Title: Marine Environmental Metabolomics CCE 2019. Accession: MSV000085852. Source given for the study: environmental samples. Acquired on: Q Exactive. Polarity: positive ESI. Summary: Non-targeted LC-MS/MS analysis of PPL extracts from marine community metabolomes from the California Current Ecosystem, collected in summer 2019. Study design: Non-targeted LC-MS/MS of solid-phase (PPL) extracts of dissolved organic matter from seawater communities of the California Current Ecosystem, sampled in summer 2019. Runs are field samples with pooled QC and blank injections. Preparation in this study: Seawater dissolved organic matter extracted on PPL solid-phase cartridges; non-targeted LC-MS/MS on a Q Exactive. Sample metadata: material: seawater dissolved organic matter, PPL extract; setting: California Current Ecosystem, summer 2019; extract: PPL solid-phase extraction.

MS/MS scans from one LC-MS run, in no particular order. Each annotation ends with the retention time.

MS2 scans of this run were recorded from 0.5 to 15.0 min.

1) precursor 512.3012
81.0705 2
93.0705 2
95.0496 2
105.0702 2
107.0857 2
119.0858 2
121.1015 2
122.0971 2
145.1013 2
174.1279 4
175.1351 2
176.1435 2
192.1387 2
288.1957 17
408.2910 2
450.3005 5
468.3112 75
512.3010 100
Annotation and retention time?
Assigned ions: 468.3112 C29H42NO4+, 450.3005 C29H40NO3+, 288.1957 C18H26NO2+, 174.1279 C12H16N+. Precursor ion composition C30H42NO6+; no structure assigned. Elutes at 7.6 min.

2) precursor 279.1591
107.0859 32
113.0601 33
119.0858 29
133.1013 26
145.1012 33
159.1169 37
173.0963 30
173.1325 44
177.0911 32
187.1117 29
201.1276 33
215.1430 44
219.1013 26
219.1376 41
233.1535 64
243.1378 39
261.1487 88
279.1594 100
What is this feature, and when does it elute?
Assigned ions: 261.1487 C16H21O3+, 233.1535 C15H21O2+. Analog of parthenolide (C=C1C(=O)OC2C1CCC(C)=CCCC1(C)OC21); mass difference +30.0106, +CH2O. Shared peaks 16, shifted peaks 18. Ion C16H23O4+, neutral C16H22O4. The formula is firmer than the structure. Elutes at 7.3 min.

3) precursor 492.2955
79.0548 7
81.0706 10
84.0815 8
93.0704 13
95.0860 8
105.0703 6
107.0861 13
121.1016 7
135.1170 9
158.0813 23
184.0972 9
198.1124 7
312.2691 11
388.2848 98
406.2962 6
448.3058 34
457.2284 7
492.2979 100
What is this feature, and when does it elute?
Fragments: 448.3058 C26H42NO5+, 388.2848 C24H38NO3+, 158.0813 C7H12NO3+. Composition C27H42NO7+; not identified further. Elutes at 7.7 min.

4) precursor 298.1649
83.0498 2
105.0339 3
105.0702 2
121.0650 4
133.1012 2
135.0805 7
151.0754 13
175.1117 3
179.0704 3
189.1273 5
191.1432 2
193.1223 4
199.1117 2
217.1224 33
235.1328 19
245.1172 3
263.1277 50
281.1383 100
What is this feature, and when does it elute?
Peaks explained: 281.1383 C15H21O5+, 263.1277 C15H19O4+. Ion C15H24NO5+, likely [M+NH4]+ of C15H20O5; structure open. Elutes at 6.3 min.

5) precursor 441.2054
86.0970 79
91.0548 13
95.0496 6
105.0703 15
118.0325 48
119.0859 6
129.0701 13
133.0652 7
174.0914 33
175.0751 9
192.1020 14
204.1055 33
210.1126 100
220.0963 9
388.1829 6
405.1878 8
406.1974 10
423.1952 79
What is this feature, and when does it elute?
Peaks explained: 423.1952 C21H31N2O5S+, 210.1126 C11H16NO3+, 204.1055 C9H18NO2S+, 174.0914 C11H12NO+, 118.0325 C4H8NOS+, 86.0970 C5H12N+. Composition C21H33N2O6S+; not identified further. Elutes at 6.9 min.

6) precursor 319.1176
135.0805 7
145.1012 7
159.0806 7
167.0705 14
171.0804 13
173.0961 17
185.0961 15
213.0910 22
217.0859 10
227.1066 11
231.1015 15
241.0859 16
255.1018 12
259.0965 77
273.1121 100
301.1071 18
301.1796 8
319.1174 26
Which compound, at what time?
Main product ions: 273.1121 C16H17O4+, 259.0965 C15H15O4+. Composition C17H19O6+; not identified further. Elutes at 7.9 min.

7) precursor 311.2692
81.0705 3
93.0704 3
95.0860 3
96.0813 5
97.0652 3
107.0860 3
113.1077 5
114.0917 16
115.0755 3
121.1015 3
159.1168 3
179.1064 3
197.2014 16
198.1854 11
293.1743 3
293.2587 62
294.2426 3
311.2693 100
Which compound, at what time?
Assigned ions: 293.2587 C18H33N2O+, 198.1854 C12H24NO+, 197.2014 C12H25N2+, 114.0917 C6H12NO+. Composition C18H35N2O2+; not identified further. Elutes at 7.8 min.
Candidates for C18H34N2O2 [M+H]+, with the chance of each: 1,8-diazacycloicosane-2,9-dione, O=C1CCCCCCCCCCCNC(=O)CCCCCN1, p=0.43; not listed, p=0.57

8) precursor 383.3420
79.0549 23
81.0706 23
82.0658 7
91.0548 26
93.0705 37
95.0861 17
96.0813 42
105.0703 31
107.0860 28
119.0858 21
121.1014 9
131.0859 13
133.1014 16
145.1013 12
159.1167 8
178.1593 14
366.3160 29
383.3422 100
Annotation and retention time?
Peaks explained: 96.0813 C6H10N+, 93.0705 C7H9+. Ion C26H43N2+, likely [M+H]+ of C26H42N2; structure open. Elutes at 7.4 min.

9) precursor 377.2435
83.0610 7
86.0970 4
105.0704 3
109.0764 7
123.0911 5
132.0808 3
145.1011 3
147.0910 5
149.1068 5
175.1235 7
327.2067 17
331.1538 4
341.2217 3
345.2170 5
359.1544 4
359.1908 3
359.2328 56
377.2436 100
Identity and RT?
Assigned ions: 359.2328 C21H31N2O3+, 327.2067 C20H27N2O2+, 175.1235 C11H15N2+, 147.0910 C9H11N2+, 109.0764 C6H9N2+, 83.0610 C4H7N2+. Ion C21H33N2O4+, likely [M+H]+ of C21H32N2O4; structure open. Elutes at 6.4 min.

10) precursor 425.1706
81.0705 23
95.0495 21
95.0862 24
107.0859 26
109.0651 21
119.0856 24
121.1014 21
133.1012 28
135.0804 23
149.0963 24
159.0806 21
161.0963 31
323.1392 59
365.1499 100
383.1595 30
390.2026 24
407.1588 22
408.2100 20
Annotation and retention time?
Ion C23H25N2O6+, likely [M+H]+ of C23H24N2O6; structure open. Elutes at 7.8 min.

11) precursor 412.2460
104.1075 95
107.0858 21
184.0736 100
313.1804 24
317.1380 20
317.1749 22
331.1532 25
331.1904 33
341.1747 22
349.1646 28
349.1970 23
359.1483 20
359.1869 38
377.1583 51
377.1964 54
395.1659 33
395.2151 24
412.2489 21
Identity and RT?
Assigned ions: 184.0736 C5H15NO4P+, 107.0858 C8H11+, 104.1075 C5H14NO+. Level 3: LPC 10:0 | C18H38NO7P | [M+H]+. Elutes at 7.5 min.
